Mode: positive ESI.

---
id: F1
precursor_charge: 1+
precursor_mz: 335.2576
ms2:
  205.159: 100  # C14H21O+ (C7H14O2 lost)
  71.086: 54  # C5H11+
  99.080: 39  # C6H11O+
  131.086: 17  # C10H11+
  171.117: 16  # C13H15+ (C8H20O3 lost)
  91.054: 15  # C7H7+
  81.070: 13  # C6H9+
  105.070: 13  # C8H9+
  187.148: 13  # C14H19+ (C7H16O3 lost)
  93.070: 13  # C7H9+
  95.085: 13  # C7H11+
  165.127: 11  # C11H17O+ (C10H18O2 lost)
  67.055: 11  # C5H7+
  121.101: 11  # C9H13+
Interpretation: The ion is C21H35O3+. (p = 0.99). tR 5.3 min.

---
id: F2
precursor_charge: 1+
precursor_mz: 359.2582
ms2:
  71.086: 100  # C5H11+
  99.080: 53  # C6H11O+
  169.101: 34  # C13H13+ (C10H22O3 lost)
  117.070: 27  # C9H9+
  91.054: 24  # C7H7+
  131.086: 24  # C10H11+
  143.086: 23  # C11H11+
  129.070: 22  # C10H9+
  141.070: 21  # C11H9+
  171.117: 18  # C13H15+ (C10H20O3 lost)
  67.055: 18  # C5H7+
  105.070: 17  # C8H9+
  93.070: 17  # C7H9+
  81.070: 16  # C6H9+
Interpretation: The ion is C23H35O3+. (p = 0.97). tR 5.3 min.

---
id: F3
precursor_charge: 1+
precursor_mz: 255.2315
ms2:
  69.070: 100  # C5H9+ (C11H22O2 lost)
  195.138: 96
  57.070: 80  # C4H9+ (C12H22O2 lost)
  219.211: 76  # C16H27+ (2 H2O lost)
  149.133: 72
  121.101: 71  # C9H13+ (C7H18O2 lost)
  97.101: 70  # C7H13+ (C9H18O2 lost)
  83.086: 69  # C6H11+ (C10H20O2 lost)
  163.149: 37
  95.086: 32  # C7H11+ (C9H20O2 lost)
  239.150: 32
  85.101: 31  # C6H13+ (C10H18O2 lost)
  81.070: 30  # C6H9+ (C10H22O2 lost)
  135.117: 30  # C10H15+ (C6H16O2 lost)
Interpretation: The ion is C16H31O2+. (p = 1.00). tR 5.3 min.

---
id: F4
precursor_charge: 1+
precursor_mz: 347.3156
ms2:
  75.044: 100  # C3H7O2+
  57.034: 56  # C3H5O+
  83.086: 44  # C6H11+
  69.070: 42  # C5H9+
  97.101: 39  # C7H13+
  57.070: 20  # C4H9+
  111.117: 19  # C8H15+
  85.101: 16  # C6H13+
  71.086: 16  # C5H11+
  55.055: 13  # C4H7+
  149.133: 10  # C11H17+ (C9H26O4 lost)
  81.070: 10  # C6H9+
  95.086: 9  # C7H11+
  135.081: 9
Interpretation: C20H43O4+; most likely C20H42O4 as [M+H]+. No structure assigned. (p = 0.97). tR 5.3 min.
Structure candidates for C20H42O4 [M+H]+, most likely first: 3-(2-hydroxyheptadecoxy)propane-1,2-diol, CCCCCCCCCCCCCCCC(O)COCC(O)CO (0.05); 1-O-(2R-methoxy-hexadecyl)-glycerol, CCCCCCCCCCCCCCC(COCC(O)CO)OC (0.05); something else (0.90)

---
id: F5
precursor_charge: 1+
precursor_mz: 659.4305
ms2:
  109.101: 100  # C8H13+
  119.086: 14  # C9H11+
  147.080: 12  # C10H11O+
  157.101: 12  # C12H13+
  67.055: 10  # C5H7+
  149.096: 10  # C10H13O+
  135.080: 9  # C9H11O+
  107.086: 9  # C8H11+
  105.070: 9  # C8H9+
  133.101: 8  # C10H13+
  121.101: 8  # C9H13+
  159.080: 8  # C11H11O+
  161.096: 7  # C11H13O+
  171.117: 7  # C13H15+
Interpretation: [M+H]+ of Fucoxanthin (C42H58O6); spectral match. CC(=O)OC1CC(C)(C)C(=C=CC(C)=CC=CC(C)=CC=CC=C(C)C=CC=C(C)C(=O)CC23OC2(C)CC(O)CC3(C)C)C(C)(O)C1. tR 5.3 min.

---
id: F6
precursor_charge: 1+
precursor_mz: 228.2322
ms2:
  228.232: 100  # C14H30NO+ precursor
  84.081: 16  # C5H10N+ (C9H20O lost)
  70.065: 14  # C4H8N+ (C10H22O lost)
  83.086: 12  # C6H11+ (C8H19NO lost)
  69.070: 12  # C5H9+ (C9H21NO lost)
  55.055: 8  # C4H7+ (C10H23NO lost)
  97.101: 7  # C7H13+ (C7H17NO lost)
  57.070: 6  # C4H9+ (C10H21NO lost)
  163.965: 6
  119.975: 5
  210.221: 3  # C14H28N+ (H2O lost)
  71.086: 3  # C5H11+ (C9H19NO lost)
  56.050: 2  # C3H6N+ (C11H24O lost)
  81.070: 2  # C6H9+ (C8H21NO lost)
Interpretation: The ion is C14H30NO+. (p = 1.00). tR 5.4 min.

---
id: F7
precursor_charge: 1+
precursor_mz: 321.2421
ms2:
  321.242: 100  # C20H33O3+ precursor
  151.112: 69  # C10H15O+ (C10H18O2 lost)
  95.086: 27  # C7H11+
  81.070: 23  # C6H9+
  109.101: 21  # C8H13+
  67.055: 15  # C5H7+
  179.144: 14  # C12H19O+ (C8H14O2 lost)
  163.112: 13  # C11H15O+ (C9H18O2 lost)
  303.233: 9  # C20H31O2+ (H2O lost)
  184.889: 8
  69.070: 5  # C5H9+
  133.102: 4  # C10H13+ (C10H20O3 lost)
  121.102: 4  # C9H13+
  137.096: 4  # C9H13O+ (C11H20O2 lost)
Interpretation: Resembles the [M+H]+ spectrum of FA 20:3 (m/z 307.2632); the precursor differs by +O -H2. 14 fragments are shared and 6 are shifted. That gives C20H32O3 ([M+H]+). The link is tentative. tR 5.4 min.

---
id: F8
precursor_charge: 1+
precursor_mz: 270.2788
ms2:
  270.280: 100  # C17H36NO+ precursor
  228.232: 47  # C14H30NO+ (C3H6 lost)
  229.236: 16
  57.070: 13  # C4H9+
  71.086: 12  # C5H11+ (C12H25NO lost)
  158.154: 6  # C9H20NO+ (C8H16 lost)
  102.092: 4  # C5H12NO+ (C12H24 lost)
  84.081: 4  # C5H10N+ (C12H26O lost)
  85.101: 3  # C6H13+ (C11H23NO lost)
  70.066: 3  # C4H8N+
  69.070: 3  # C5H9+
  55.055: 3  # C4H7+
  83.086: 2
Interpretation: C17H36NO+; most likely C17H35NO as [M+H]+. No structure assigned. (p = 0.98). tR 5.4 min.

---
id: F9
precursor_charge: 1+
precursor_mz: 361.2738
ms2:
  71.086: 100  # C5H11+
  99.081: 68  # C6H11O+
  91.054: 42  # C7H7+
  131.086: 32  # C10H11+
  117.070: 29  # C9H9+
  119.086: 23  # C9H11+
  129.070: 23  # C10H9+
  231.174: 22
  81.070: 21  # C6H9+
  171.117: 20  # C13H15+ (C10H22O3 lost)
  151.112: 19  # C10H15O+
  67.055: 17  # C5H7+
  93.070: 16  # C7H9+
  197.133: 15
Interpretation: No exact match. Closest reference: Stenbolone acetate, CC(=O)OC1CCC2C3CCC4CC(=O)C(C)=CC4(C)C3CCC12C ([M+H]+ 345.2424), shifted by +16.0313 (+CH4). 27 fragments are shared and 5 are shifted. Formula C23H36O3, [M+H]+. The formula is firmer than the structure. tR 5.4 min.

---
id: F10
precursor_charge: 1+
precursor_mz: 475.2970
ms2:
  363.172: 100  # C20H28O4P+ (C8H16 lost)
  251.047: 80  # C12H12O4P+
  307.109: 78  # C16H20O4P+ (C12H24 lost)
  57.070: 20  # C4H9+
  419.235: 18  # C24H36O4P+ (C4H8 lost)
  364.176: 11
  308.111: 6
  252.050: 5
Interpretation: C28H44O4P+; most likely C28H43O4P as [M+H]+. No structure assigned. Class: Organic phosphoric acids and derivatives. (p = 0.90). tR 5.5 min.
Structure candidates for C28H43O4P [M+H]+, most likely first: bis(2,4-ditert-butylphenyl) hydrogen phosphate, CC(C)(C)c1ccc(OP(=O)(O)Oc2ccc(C(C)(C)C)cc2C(C)(C)C)c(C(C)(C)C)c1 (0.30); bis(2,6-ditert-butylphenyl) hydrogen phosphate, CC(C)(C)c1cccc(C(C)(C)C)c1OP(=O)(O)Oc1c(C(C)(C)C)cccc1C(C)(C)C (0.07); CC(C)(C)CC(C)(C)c1ccc(OP(=O)(O)Oc2ccc(C(C)(C)CC(C)(C)C)cc2)cc1 (0.04); bis(3,5-ditert-butylphenyl) hydrogen phosphate, CC(C)(C)c1cc(OP(=O)(O)Oc2cc(C(C)(C)C)cc(C(C)(C)C)c2)cc(C(C)(C)C)c1 (0.03); something else (0.56)

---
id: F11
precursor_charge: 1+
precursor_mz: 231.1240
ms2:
  231.124: 100  # C12H15N4O+ precursor
  148.087: 22  # C8H10N3+ (C4H5NO lost)
  149.071: 18  # C8H9N2O+ (C4H6N2 lost)
  189.113: 16  # C10H13N4+ (C2H2O lost)
  190.097: 14  # C10H12N3O+ (C2H3N lost)
  150.066: 8  # C7H8N3O+ (C5H7N lost)
  107.060: 7  # C6H7N2+ (C6H8N2O lost)
  125.071: 3  # C6H9N2O+ (C6H6N2 lost)
  82.065: 2  # C5H8N+ (C7H7N3O lost)
  184.890: 2
  173.071: 2  # C10H9N2O+ (C2H6N2 lost)
  111.121: 1
  61.978: 1
  84.045: 1  # C4H6NO+ (C8H9N3 lost)
Interpretation: The ion is C12H15N4O+. (p = 1.00). tR 5.5 min.

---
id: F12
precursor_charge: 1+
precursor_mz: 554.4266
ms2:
  89.060: 100  # C4H9O2+
  73.029: 94  # C3H5O2+
  133.086: 47  # C6H13O3+
  71.086: 40  # C5H11+
  57.071: 21  # C4H9+
  85.102: 21  # C6H13+
  327.202: 16  # C14H31O8+
  177.113: 8  # C8H17O4+
  554.429: 8  # C28H60NO9+ precursor
  117.092: 6  # C6H13O2+
  509.406: 5  # C27H57O8+ (CH3NO lost)
  550.235: 4
  408.392: 4
  288.160: 4
Interpretation: C28H60NO9+; most likely C28H56O9 as [M+NH4]+. No structure assigned. (p = 0.99). tR 5.5 min.
Structure candidates for C28H56O9 [M+NH4]+, most likely first: CCCCCCCCCCCCCC(=O)OCCOCCOCCOCCOCCOCCOCCO (0.25); something else (0.75)

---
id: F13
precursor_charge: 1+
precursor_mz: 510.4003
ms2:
  89.060: 100  # C4H9O2+
  73.029: 90  # C3H5O2+
  133.086: 49  # C6H13O3+
  71.086: 33  # C5H11+
  283.175: 32  # C12H27O7+
  57.070: 29  # C4H9+
  85.101: 25  # C6H13+
  177.113: 21  # C8H17O4+
  465.379: 14  # C25H53O7+ (CH3NO lost)
  311.166: 4
  97.101: 4
  73.065: 3
  99.116: 3
Interpretation: C26H56NO8+; most likely C26H52O8 as [M+NH4]+. No structure assigned. Class: Carboxylic acids and derivatives. (p = 0.98). tR 5.5 min.
Structure candidates for C26H52O8 [M+NH4]+, most likely first: CCCCCCCCCCCCCOCCOCCOCCOCCOCCOCCOC=O (in silico) (0.05); CCCCCCCCCCCCCC(=O)OCCOCCOCCOCCOCCOCCO (0.05); something else (0.90)

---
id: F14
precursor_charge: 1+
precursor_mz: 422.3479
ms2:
  89.060: 100
  73.029: 78  # C3H5O2+
  195.123: 77  # C8H19O5+
  133.086: 43
  71.086: 33  # C5H11+
  57.070: 29  # C4H9+
  377.327: 23  # C21H45O5+ (CH3NO lost)
  85.101: 17  # C6H13+
  223.118: 10  # C9H19O6+ (C13H29N lost)
  177.112: 8
Interpretation: C22H48NO6+; most likely C22H44O6 as [M+NH4]+. No structure assigned. (p = 0.94). tR 5.6 min.
Structure candidates for C22H44O6 [M+NH4]+, most likely first: CCCCCCCCCCCCCOCCOCCOCCOCCOC=O (in silico) (0.20); something else (0.80)

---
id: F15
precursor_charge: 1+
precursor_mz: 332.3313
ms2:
  332.331: 100  # C23H42N+ precursor
  91.054: 57  # C7H7+
  240.268: 34  # C16H34N+ (C7H8 lost)
  58.066: 21  # C3H8N+
  119.085: 4  # C9H11+
  109.101: 3  # C8H13+
  260.278: 3
  96.073: 2
  56.921: 2
  55.064: 2
Interpretation: The ion is C23H42N+. (p = 1.00). tR 5.6 min.

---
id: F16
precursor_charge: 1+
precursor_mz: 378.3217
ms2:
  73.029: 100  # C3H5O2+
  151.097: 33  # C6H15O4+
  89.060: 32
  57.070: 29  # C4H9+
  71.086: 18  # C5H11+
  179.092: 15  # C7H15O5+ (C13H29N lost)
  85.101: 9  # C6H13+
  156.138: 8  # C9H18NO+
  161.081: 7  # C7H13O4+
Interpretation: C20H44NO5+; most likely C20H40O5 as [M+NH4]+. No structure assigned. (p = 0.97). tR 5.6 min.
Structure candidates for C20H40O5 [M+NH4]+, most likely first: CCCCCCCCCCCCCOCCOCCOCCOC=O (in silico) (0.17); something else (0.83)

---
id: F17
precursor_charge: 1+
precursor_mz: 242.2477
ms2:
  242.248: 100  # C15H32NO+ precursor
  71.086: 31  # C5H11+ (C10H21NO lost)
  184.889: 28
  57.070: 26  # C4H9+ (C11H23NO lost)
  69.070: 17  # C5H9+ (C10H23NO lost)
  84.081: 11  # C5H10N+ (C10H22O lost)
  70.065: 10  # C4H8N+ (C11H24O lost)
  85.101: 8  # C6H13+ (C9H19NO lost)
  55.055: 6  # C4H7+ (C11H25NO lost)
  208.885: 6
  83.086: 5  # C6H11+ (C9H21NO lost)
  224.236: 4  # C15H30N+ (H2O lost)
  97.101: 4  # C7H13+ (C8H19NO lost)
  231.899: 4
Interpretation: C15H32NO+; most likely C15H31NO as [M+H]+. No structure assigned. (p = 0.96). tR 5.6 min.

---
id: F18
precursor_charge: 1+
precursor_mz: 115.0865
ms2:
  73.076: 100  # C3H9N2+ (C2H2O lost)
  59.061: 38  # C2H7N2+ (C3H4O lost)
  70.065: 34  # C4H8N+ (CH3NO lost)
  56.050: 31  # C3H6N+ (C2H5NO lost)
  71.029: 28
  72.081: 26  # C4H10N+ (HNCO lost)
  74.060: 19  # C3H8NO+ (C2H3N lost)
  67.029: 10  # C3H3N2+ (C2H8O lost)
  115.087: 10  # C5H11N2O+ precursor
  80.035: 7
  60.045: 7  # C2H6NO+ (C3H5N lost)
  72.028: 6
  74.097: 5
  73.040: 4
Interpretation: C5H11N2O+; most likely C5H10N2O as [M+H]+. No structure assigned. (p = 0.90). tR 5.7 min.
Structure candidates for C5H10N2O [M+H]+, most likely first: N-(1-aminopropylidene)acetamide, CCC(N)=NC(C)=O (0.06); N-ethanimidoyl-N-methylacetamide, CC(=N)N(C)C(C)=O (0.05); something else (0.89)

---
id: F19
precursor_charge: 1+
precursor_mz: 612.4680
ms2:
  73.029: 100  # C3H5O2+
  89.060: 73  # C4H9O2+
  133.086: 46  # C6H13O3+
  57.070: 29  # C4H9+
  71.086: 25  # C5H11+
  177.112: 13  # C8H17O4+
  85.101: 12  # C6H13+
  73.065: 10  # C4H9O+
  344.038: 8
  486.118: 7
  393.651: 7
  128.151: 6
  169.016: 6
Interpretation: C31H66NO10+; most likely C31H62O10 as [M+NH4]+. No structure assigned. (p = 0.97). tR 5.7 min.

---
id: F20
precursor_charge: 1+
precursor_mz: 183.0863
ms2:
  69.034: 100  # C4H5O+ (C2H10O5 lost)
  113.964: 52
  83.049: 24  # C5H7O+ (CH8O5 lost)
  131.974: 22
  85.029: 19  # C4H5O2+ (C2H10O4 lost)
  99.044: 17  # C5H7O2+ (CH8O4 lost)
  111.044: 16  # C6H7O2+ (H8O4 lost)
  61.029: 12  # C2H5O2+ (C4H10O4 lost)
  57.034: 11  # C3H5O+ (C3H10O5 lost)
  159.969: 11
  87.044: 11  # C4H7O2+ (C2H8O4 lost)
  129.055: 11  # C6H9O3+ (3 H2O lost)
  141.959: 10
  147.065: 9  # C6H11O4+ (2 H2O lost)
Interpretation: C6H15O6+; most likely C6H14O6 as [M+H]+. No structure assigned. (p = 1.00). tR 5.7 min.
Structure candidates for C6H14O6 [M+H]+, most likely first: Mannitol, OCC(O)C(O)C(O)C(O)CO (0.47); something else (0.53)

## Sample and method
Source given for the study: environmental samples
MS platform: Q Exactive
Preparation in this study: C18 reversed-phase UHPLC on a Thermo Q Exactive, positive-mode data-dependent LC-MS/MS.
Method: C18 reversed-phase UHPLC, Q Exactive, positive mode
Data set: EMP 500 Metabolomics
